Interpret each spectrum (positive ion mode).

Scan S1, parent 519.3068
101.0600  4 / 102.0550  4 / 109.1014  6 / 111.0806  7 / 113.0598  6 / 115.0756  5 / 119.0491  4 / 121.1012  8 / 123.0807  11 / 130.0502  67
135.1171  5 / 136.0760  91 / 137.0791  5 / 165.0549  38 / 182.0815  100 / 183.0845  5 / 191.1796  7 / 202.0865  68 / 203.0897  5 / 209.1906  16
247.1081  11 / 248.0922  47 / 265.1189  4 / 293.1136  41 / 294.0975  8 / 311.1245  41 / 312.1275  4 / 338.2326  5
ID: C28H43N2O7+; most likely C28H42N2O7 as [M+H]+. No structure assigned. Likely class: Carboxylic acids and derivatives. Estimated probability 0.99. Retention time: 6.8 min.
Peak formulas, by exact mass: m/z 109.1014 C8H13+ | m/z 111.0806 C7H11O+ | m/z 113.0598 C6H9O2+ | m/z 115.0756 C6H11O2+ | m/z 121.1012 C9H13+ | m/z 123.0807 C8H11O+ | m/z 130.0502 C5H8NO3+ | m/z 135.1171 C10H15+ | m/z 136.0760 C8H10NO+ | m/z 165.0549 C9H9O3+ | m/z 182.0815 C9H12NO3+ | m/z 191.1796 C14H23+ | m/z 202.0865 C12H12NO2+ | m/z 209.1906 C14H25O+ | m/z 247.1081 C13H15N2O3+ | m/z 248.0922 C13H14NO4+ | m/z 293.1136 C14H17N2O5+ | m/z 294.0975 C14H16NO6+ | m/z 311.1245 C14H19N2O6+ | m/z 338.2326 C19H32NO4+

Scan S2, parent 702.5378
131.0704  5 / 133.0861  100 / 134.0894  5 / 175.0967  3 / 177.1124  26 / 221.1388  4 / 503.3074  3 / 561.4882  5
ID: C35H76NO12+; most likely C35H72O12 as [M+NH4]+. No structure assigned. Likely class: Organooxygen compounds. Estimated probability 0.95. Retention time: 7.9 min.
Structure candidates for C35H72O12 [M+NH4]+, most likely first: CCCCCCCCCCCCCOCCOCCOCCOCCOCCOCCOCCOCCOCCOCCOCCO: 26% | CC(C)CCCCCCCCCCOCCOCCOCCOCCOCCOCCOCCOCCOCCOCCOCCO: 11% | none of these: 63%
Peak formulas, by exact mass: m/z 131.0704 C6H11O3+ | m/z 133.0861 C6H13O3+ | m/z 177.1124 C8H17O4+

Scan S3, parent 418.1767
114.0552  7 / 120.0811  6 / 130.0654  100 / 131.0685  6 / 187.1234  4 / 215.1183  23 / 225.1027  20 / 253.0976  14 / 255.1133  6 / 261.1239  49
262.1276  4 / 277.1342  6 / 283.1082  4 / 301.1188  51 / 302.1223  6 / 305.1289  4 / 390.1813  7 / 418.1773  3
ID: C24H24N3O4+; most likely C24H23N3O4 as [M+H]+. No structure assigned. Estimated probability 0.99. Retention time: 6.2 min.
Peak formulas, by exact mass: m/z 114.0552 C5H8NO2+ | m/z 130.0654 C9H8N+ | m/z 187.1234 C12H15N2+ | m/z 215.1183 C13H15N2O+ | m/z 225.1027 C14H13N2O+ | m/z 253.0976 C15H13N2O2+ | m/z 255.1133 C15H15N2O2+ | m/z 261.1239 C14H17N2O3+ | m/z 277.1342 C18H17N2O+ | m/z 301.1188 C16H17N2O4+ | m/z 390.1813 C23H24N3O3+ (loss of CO) | m/z 418.1773 C24H24N3O4+ precursor

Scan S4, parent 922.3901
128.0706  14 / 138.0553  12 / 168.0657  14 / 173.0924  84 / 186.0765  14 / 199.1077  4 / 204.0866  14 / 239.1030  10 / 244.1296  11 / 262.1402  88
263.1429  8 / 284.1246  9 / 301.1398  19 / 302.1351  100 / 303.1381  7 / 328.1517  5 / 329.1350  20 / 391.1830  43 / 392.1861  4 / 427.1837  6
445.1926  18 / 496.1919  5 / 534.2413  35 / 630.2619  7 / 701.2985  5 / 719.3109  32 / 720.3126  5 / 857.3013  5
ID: Level 3: C37H59N7O20 | [M+H]+ | (NAG)(anNAM)-AemA or isomer | CC(=O)NC1C(OC2C3COC(O3)C(NC(C)=O)C2OC(C)C(=O)NC(C)C(=O)NC(CCC(=O)NC(CCCC(N)C(=O)O)C(=O)NC(C)C(=O)O)C(=O)O)OC(CO)C(O)C1O. Class: Carboxylic acids and derivatives. Retention time: 1.1 min.
Peak formulas, by exact mass: m/z 128.0706 C6H10NO2+ | m/z 138.0553 C7H8NO2+ | m/z 168.0657 C8H10NO3+ | m/z 173.0924 C7H13N2O3+ | m/z 186.0765 C8H12NO4+ | m/z 199.1077 C9H15N2O3+ | m/z 204.0866 C8H14NO5+ | m/z 239.1030 C11H15N2O4+ | m/z 244.1296 C10H18N3O4+ | m/z 262.1402 C10H20N3O5+ | m/z 284.1246 C12H18N3O5+ | m/z 301.1398 C13H21N2O6+ | m/z 302.1351 C12H20N3O6+ | m/z 427.1837 C18H27N4O8+

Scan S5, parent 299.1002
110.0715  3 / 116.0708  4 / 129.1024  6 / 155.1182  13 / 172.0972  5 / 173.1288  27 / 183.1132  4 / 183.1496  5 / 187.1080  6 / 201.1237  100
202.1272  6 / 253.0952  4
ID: C11H20KN2O5+; most likely C11H20N2O5 as [M+K]+. No structure assigned. Likely class: Carboxylic acids and derivatives. Another ion of the same compound would help confirm this. Estimated probability 0.91. Retention time: 0.7 min.
Peak formulas, by exact mass: m/z 155.1182 C8H15N2O+ | m/z 172.0972 C8H14NO3+ | m/z 173.1288 C8H17N2O2+ | m/z 183.1132 C9H15N2O2+ | m/z 187.1080 C8H15N2O3+ | m/z 201.1237 C9H17N2O3+ (loss of C2H3KO2) | m/z 253.0952 C10H18KN2O3+ (loss of CH2O2)

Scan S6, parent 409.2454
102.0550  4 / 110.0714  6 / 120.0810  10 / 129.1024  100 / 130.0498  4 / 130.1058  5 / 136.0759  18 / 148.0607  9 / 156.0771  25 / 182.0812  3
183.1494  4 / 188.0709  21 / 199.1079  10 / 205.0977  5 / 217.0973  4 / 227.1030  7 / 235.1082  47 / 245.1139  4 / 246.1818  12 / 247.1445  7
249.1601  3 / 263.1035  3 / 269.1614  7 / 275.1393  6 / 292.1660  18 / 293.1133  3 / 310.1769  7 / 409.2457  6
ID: C20H33N4O5+; most likely C20H32N4O5 as [M+H]+. No structure assigned. Estimated probability 0.95. Retention time: 1.0 min.
Structure candidates for C20H32N4O5 [M+H]+, most likely first: Tyr-Lys-Val, CC(C)C(NC(=O)C(CCCCN)NC(=O)C(N)Cc1ccc(O)cc1)C(=O)O: 53% | none of these: 47%
Peak formulas, by exact mass: m/z 110.0714 C5H8N3+ | m/z 136.0759 C8H10NO+ | m/z 148.0607 C5H10NO4+ | m/z 156.0771 C6H10N3O2+ | m/z 188.0709 C11H10NO2+ | m/z 199.1079 C9H15N2O3+ | m/z 205.0977 C11H13N2O2+ | m/z 227.1030 C10H15N2O4+ | m/z 235.1082 C12H15N2O3+ | m/z 245.1139 C10H17N2O5+ | m/z 246.1818 C11H24N3O3+ | m/z 247.1445 C14H19N2O2+ | m/z 269.1614 C12H21N4O3+ | m/z 275.1393 C15H19N2O3+ | m/z 292.1660 C15H22N3O3+ | m/z 310.1769 C15H24N3O4+ (loss of C5H9NO) | m/z 409.2457 C20H33N4O5+ precursor

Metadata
Organism: Pseudomonas sp. GV077
Acquired on: Q Exactive
Sample metadata: extract: methanol-water (1:1); strain: Pseudomonas sp. GV077; material: culture supernatant; method: C18 reverse phase, positive mode, Q Exactive; medium: R2A
Project: Populus trees 153 microbial isolates
Tags: Populus tree, Plant-microbiome
Accession: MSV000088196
